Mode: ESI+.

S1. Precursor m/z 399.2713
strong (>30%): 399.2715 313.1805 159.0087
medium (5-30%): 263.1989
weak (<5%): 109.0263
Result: Unassigned. It comes off at 432 s.

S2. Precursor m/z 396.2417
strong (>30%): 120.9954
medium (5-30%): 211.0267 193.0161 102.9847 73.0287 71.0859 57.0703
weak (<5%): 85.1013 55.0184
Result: C18H38NO6S+; most likely C18H34O6S as [M+NH4]+. No structure assigned. (p = 0.96). It comes off at 424 s.
Peak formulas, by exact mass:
  m/z 57.0703 C4H9+
  m/z 71.0859 C5H11+
  m/z 73.0287 C3H5O2+
  m/z 102.9847 C3H3O2S+
  m/z 120.9954 C3H5O3S+
  m/z 193.0161 C6H9O5S+
  m/z 211.0267 C6H11O6S+
Chance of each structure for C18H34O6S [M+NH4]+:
  CCCCCCCCCCCCOC(=O)CCS(=O)(=O)CCC(=O)O (in silico), p=17%
  not listed, p=83%

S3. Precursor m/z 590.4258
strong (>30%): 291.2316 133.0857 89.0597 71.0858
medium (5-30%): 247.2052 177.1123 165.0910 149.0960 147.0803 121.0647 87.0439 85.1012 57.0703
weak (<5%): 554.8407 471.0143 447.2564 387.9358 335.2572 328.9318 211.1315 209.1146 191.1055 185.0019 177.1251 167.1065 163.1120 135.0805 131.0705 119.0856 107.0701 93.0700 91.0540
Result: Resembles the [M+NH4]+ spectrum of Nonoxynol-9 (CCCCCCCCCc1ccc(OCCOCCOCCOCCOCCOCCOCCOCCOCCO)cc1, m/z 634.4525); the precursor differs by -C2H4O. (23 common, 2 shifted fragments) So [M+NH4]+ of C31H56O9. It comes off at 413 s.
Peak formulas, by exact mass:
  m/z 57.0703 C4H9+
  m/z 71.0858 C5H11+
  m/z 85.1012 C6H13+
  m/z 87.0439 C4H7O2+
  m/z 91.0540 C7H7+
  m/z 93.0700 C7H9+
  m/z 107.0701 C4H11O3+
  m/z 119.0856 C9H11+
  m/z 121.0647 C8H9O+
  m/z 131.0705 C6H11O3+
  m/z 135.0805 C9H11O+
  m/z 147.0803 C10H11O+
  m/z 149.0960 C10H13O+
  m/z 163.1120 C11H15O+
  m/z 165.0910 C10H13O2+
  m/z 167.1065 C10H15O2+
  m/z 247.2052 C17H27O+
  m/z 291.2316 C19H31O2+

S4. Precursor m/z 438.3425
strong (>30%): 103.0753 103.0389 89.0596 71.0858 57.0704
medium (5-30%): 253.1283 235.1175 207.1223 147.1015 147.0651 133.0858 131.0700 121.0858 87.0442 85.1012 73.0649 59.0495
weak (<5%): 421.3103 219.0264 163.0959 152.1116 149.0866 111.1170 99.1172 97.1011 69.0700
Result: C22H48NO7+; most likely C22H44O7 as [M+NH4]+. No structure assigned. (p = 0.98). It comes off at 430 s.
Peak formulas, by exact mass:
  m/z 57.0704 C4H9+
  m/z 59.0495 C3H7O+
  m/z 69.0700 C5H9+
  m/z 71.0858 C5H11+
  m/z 73.0649 C4H9O+
  m/z 85.1012 C6H13+
  m/z 87.0442 C4H7O2+
  m/z 89.0596 C4H9O2+
  m/z 97.1011 C7H13+
  m/z 103.0389 C4H7O3+
  m/z 103.0753 C5H11O2+
  m/z 111.1170 C8H15+
  m/z 121.0858 C5H13O3+
  m/z 131.0700 C6H11O3+
  m/z 133.0858 C6H13O3+
  m/z 147.0651 C6H11O4+
  m/z 147.1015 C7H15O3+
  m/z 163.0959 C7H15O4+
  m/z 207.1223 C9H19O5+
  m/z 235.1175 C10H19O6+
  m/z 253.1283 C10H21O7+
Chance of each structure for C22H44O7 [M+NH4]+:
  3,6,9,12,15-Pentaoxaheptacosanoicacid, CCCCCCCCCCCCOCCOCCOCCOCCOCC(=O)O, p=49%
  not listed, p=51%

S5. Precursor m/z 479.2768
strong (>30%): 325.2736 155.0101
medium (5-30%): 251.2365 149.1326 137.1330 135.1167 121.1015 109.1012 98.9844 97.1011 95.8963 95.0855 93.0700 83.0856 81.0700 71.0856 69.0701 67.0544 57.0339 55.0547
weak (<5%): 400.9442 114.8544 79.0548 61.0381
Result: The ion is C23H44O8P+. Likely class: Glycerophospholipids. (p = 0.91). It comes off at 377 s.
Peak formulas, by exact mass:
  m/z 55.0547 C4H7+
  m/z 57.0339 C3H5O+
  m/z 67.0544 C5H7+
  m/z 69.0701 C5H9+
  m/z 71.0856 C5H11+
  m/z 79.0548 C6H7+
  m/z 81.0700 C6H9+
  m/z 83.0856 C6H11+
  m/z 93.0700 C7H9+
  m/z 95.0855 C7H11+
  m/z 97.1011 C7H13+
  m/z 98.9844 H4O4P+
  m/z 109.1012 C8H13+
  m/z 121.1015 C9H13+
  m/z 135.1167 C10H15+
  m/z 137.1330 C10H17+
  m/z 149.1326 C11H17+
  m/z 155.0101 C3H8O5P+
  m/z 251.2365 C17H31O+
  m/z 325.2736 C20H37O3+

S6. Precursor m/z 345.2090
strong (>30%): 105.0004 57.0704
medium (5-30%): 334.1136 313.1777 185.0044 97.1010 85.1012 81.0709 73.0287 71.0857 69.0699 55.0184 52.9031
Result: Tentative composition C18H33O4S+. Another ion of the same compound would help confirm this. (p = 0.77). It comes off at 395 s.
Peak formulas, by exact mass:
  m/z 55.0184 C3H3O+
  m/z 57.0704 C4H9+
  m/z 69.0699 C5H9+
  m/z 71.0857 C5H11+
  m/z 73.0287 C3H5O2+
  m/z 85.1012 C6H13+
  m/z 97.1010 C7H13+
  m/z 105.0004 C3H5O2S+

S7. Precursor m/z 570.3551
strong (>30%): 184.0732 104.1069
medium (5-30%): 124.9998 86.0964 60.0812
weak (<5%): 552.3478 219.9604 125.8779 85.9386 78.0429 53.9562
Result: Fragments are those of a lysophosphatidylcholine. Mass fits LPC 22:5, C30H52NO7P, as [M+H]+. It comes off at 375 s.
Peak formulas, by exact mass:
  m/z 60.0812 C3H10N+
  m/z 86.0964 C5H12N+
  m/z 104.1069 C5H14NO+
  m/z 124.9998 C2H6O4P+
  m/z 184.0732 C5H15NO4P+

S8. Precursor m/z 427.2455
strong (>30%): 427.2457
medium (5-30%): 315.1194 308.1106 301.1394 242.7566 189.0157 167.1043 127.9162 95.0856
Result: C24H36NaO5+; most likely C24H36O5 as [M+Na]+. No structure assigned. Likely class: Benzene and substituted derivatives. (p = 0.95). It comes off at 464 s.
Peak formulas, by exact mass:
  m/z 95.0856 C7H11+
  m/z 167.1043 C8H16NaO2+
  m/z 189.0157 C8H6NaO4+
  m/z 315.1194 C16H20NaO5+
  m/z 427.2457 precursor
Chance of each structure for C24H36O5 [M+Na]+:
  CCCCC(CC)COC(=O)c1ccccc1C(=O)OCC(CC)CCC(C)=O (in silico), p=8%
  2-O-octanoyl 1-O-octyl benzene-1,2-dicarboxylate, CCCCCCCCOC(=O)c1ccccc1C(=O)OC(=O)CCCCCCC, p=5%
  not listed, p=87%

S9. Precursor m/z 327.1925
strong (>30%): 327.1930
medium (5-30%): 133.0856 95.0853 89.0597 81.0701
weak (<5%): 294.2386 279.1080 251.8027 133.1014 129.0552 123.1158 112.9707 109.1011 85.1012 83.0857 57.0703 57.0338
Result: The ion is C19H28NaO3+. Another ion of the same compound would help confirm this. (p = 0.92). It comes off at 387 s.
Peak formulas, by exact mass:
  m/z 57.0338 C3H5O+
  m/z 57.0703 C4H9+
  m/z 81.0701 C6H9+
  m/z 83.0857 C6H11+
  m/z 85.1012 C6H13+
  m/z 95.0853 C7H11+
  m/z 109.1011 C8H13+
  m/z 123.1158 C9H15+
  m/z 129.0552 C6H9O3+
  m/z 133.1014 C10H13+
  m/z 327.1930 precursor

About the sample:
Source given for the study: environmental samples
Mass spectrometer: Q Exactive
Method: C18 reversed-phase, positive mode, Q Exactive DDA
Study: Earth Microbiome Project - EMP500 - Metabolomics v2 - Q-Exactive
